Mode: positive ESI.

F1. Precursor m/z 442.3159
186.0761:100 [C8H12NO4+]
187.0855:17
188.0871:16
350.3036:13 [C22H40NO2+ (C2H4O4 lost)]
378.2924:9
396.3098:20 [C23H42NO4+ (CH2O2 lost)]
406.2950:25 [C24H40NO4+ (2 H2O lost)]
414.3210:26 [C23H44NO5+ (CO lost)]
415.3286:17
424.2967:21
Result: The ion is C24H44NO6+. Confidence 0.97. Elutes at 7.0 min.

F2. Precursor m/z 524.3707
184.0735:100 [C5H15NO4P+]
185.0753:11
242.8767:5
258.1079:6
296.1115:6
397.9192:6
407.1375:6
437.0699:5
506.3493:6
507.3632:10
Result: The ion is C26H55NO7P+. Confidence 1.00. Elutes at 7.1 min.

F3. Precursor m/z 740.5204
173.0984:22
173.1722:17
184.0749:16 [C12H10NO+]
287.1808:16
337.2835:34
385.2298:18
599.5049:100 [C39H67O4+]
600.5041:53
603.5356:23 [C39H71O4+]
738.4755:20
Result: The ion is C41H75NO8P+. Likely class: Glycerophospholipids. Confidence 0.96. Elutes at 7.3 min.

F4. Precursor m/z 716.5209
184.0724:15 [C5H15NO4P+]
263.2370:11 [C18H31O+]
306.2833:8
357.9236:7
503.3296:8
573.4763:9
575.5046:100 [C37H67O4+]
576.5059:86
578.5178:10
661.2987:8
Result: The ion is C39H75NO8P+. Confidence 0.98. Elutes at 7.8 min.

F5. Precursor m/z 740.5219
575.5043:38 [C37H67O4+]
576.4938:15
597.4795:45
598.4874:18
599.5023:100 [C39H67O4+]
600.5071:31
601.5187:93 [C39H69O4+]
602.5189:22
603.5303:36
695.4524:16
Result: The ion is C41H75NO8P+. Confidence 1.00. Elutes at 8.4 min.

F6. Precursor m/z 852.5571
192.1250:6
280.0166:8
283.0180:10
293.2051:8
406.2374:5 [C26H32NO3+]
575.4984:100
576.5058:39
577.5093:9
791.7383:7
808.0037:12
Result: Fragments are those of a phosphatidylinositol. Mass fits PI 34:2, C43H79O13P, as [M+NH4]+. Sum composition; the individual chains are not resolved. Elutes at 9.4 min.

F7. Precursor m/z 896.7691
263.2381:13
268.0060:14
283.9989:9
305.9788:16
337.2774:16 [C24H35N+•]
597.4814:31
599.5021:100 [C39H67O4+]
600.5094:73 [C39H68O4+•]
601.5154:25
760.4868:10
Result: Level 3: TG 54:6 | C57H98O6 | [M+NH4]+. Elutes at 9.4 min.

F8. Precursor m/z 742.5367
184.0726:37 [C5H15NO4P+]
233.1799:15
263.2382:23
599.4972:49
600.4987:18
601.5125:100
602.5247:45 [C35H73NO4P+]
603.5339:80 [C39H71O4+]
604.5358:15
605.5542:47
Result: The ion is C41H77NO8P+. Confidence 0.99. Elutes at 9.5 min.

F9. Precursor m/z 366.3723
166.9859:3
199.9663:50
200.9647:3
284.2944:100 [C18H38NO+ (C6H10 lost)]
285.2994:15
366.3739:13 [C24H48NO+ (precursor)]
Result: C24H48NO+; most likely C24H47NO as [M+H]+. No structure assigned. Confidence 0.93. Elutes at 9.6 min.
Chance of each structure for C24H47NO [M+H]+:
  N-cyclohexyloctadecanamide, CCCCCCCCCCCCCCCCCC(=O)NC1CCCCC1: 47%
  something else: 53%

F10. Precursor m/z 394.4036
183.1186:5
267.1759:5
268.1811:7
269.1887:5
310.3320:4
312.3249:100 [C20H42NO+ (C6H10 lost)]
313.3314:24
368.3674:4
392.3909:5
394.4016:28 [C26H52NO+ (precursor)]
Result: C26H52NO+; most likely C26H51NO as [M+H]+. No structure assigned. Confidence 0.92. Elutes at 9.9 min.
Chance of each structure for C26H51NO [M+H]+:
  CCCCCCCCCCCCCCCCCCCC(=O)NC1CCCCC1 (in silico): 19%
  2-cyclohexyl-N-ethyl-2-hexyldodecanamide, CCCCCCCCCCC(CCCCCC)(C(=O)NCC)C1CCCCC1: 3%
  something else: 78%

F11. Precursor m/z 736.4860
413.2070:31
573.4857:100
595.4677:100 [C37H64NaO4+]
596.4665:27
597.4855:47
599.4906:26
693.4399:28
694.4592:28
719.5189:39
720.5244:30
Result: The ion is C39H72NNaO8P+. Likely class: Glycerophospholipids. This ion alone may not settle the call. Confidence 0.95. Elutes at 10.0 min.

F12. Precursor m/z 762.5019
184.0729:100
185.0757:11
599.5060:39
600.5037:10
621.4818:87 [C39H66NaO4+]
622.4834:17
719.4637:26 [C39H69NaO8P+ (C2H5N lost)]
720.4647:7
759.4640:9
762.5010:28
Result: The ion is C41H74NNaO8P+. Confidence 0.96. Elutes at 12.1 min.

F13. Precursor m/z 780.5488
184.0748:100 [C12H10NO+]
207.9949:10
465.2456:7
575.5016:12
597.4823:26
598.4910:10 [C33H70NNaO4P+]
599.4941:11
721.4788:10 [C39H71NaO8P+ (C3H9N lost)]
722.4810:8
780.5580:6 [C42H80NNaO8P+ (precursor)]
Result: The ion is C42H80NNaO8P+. Likely class: Glycerophospholipids. This ion alone may not settle the call. Confidence 0.95. Elutes at 12.1 min.

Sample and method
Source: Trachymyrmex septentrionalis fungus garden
Mass spectrometer: maXis
Study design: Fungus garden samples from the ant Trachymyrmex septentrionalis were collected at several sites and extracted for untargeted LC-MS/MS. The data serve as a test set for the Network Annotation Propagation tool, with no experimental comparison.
Method: C18 reversed phase, ESI, maXis Q-TOF
Material: fungus garden
Extract: dichloromethane/methanol
Project: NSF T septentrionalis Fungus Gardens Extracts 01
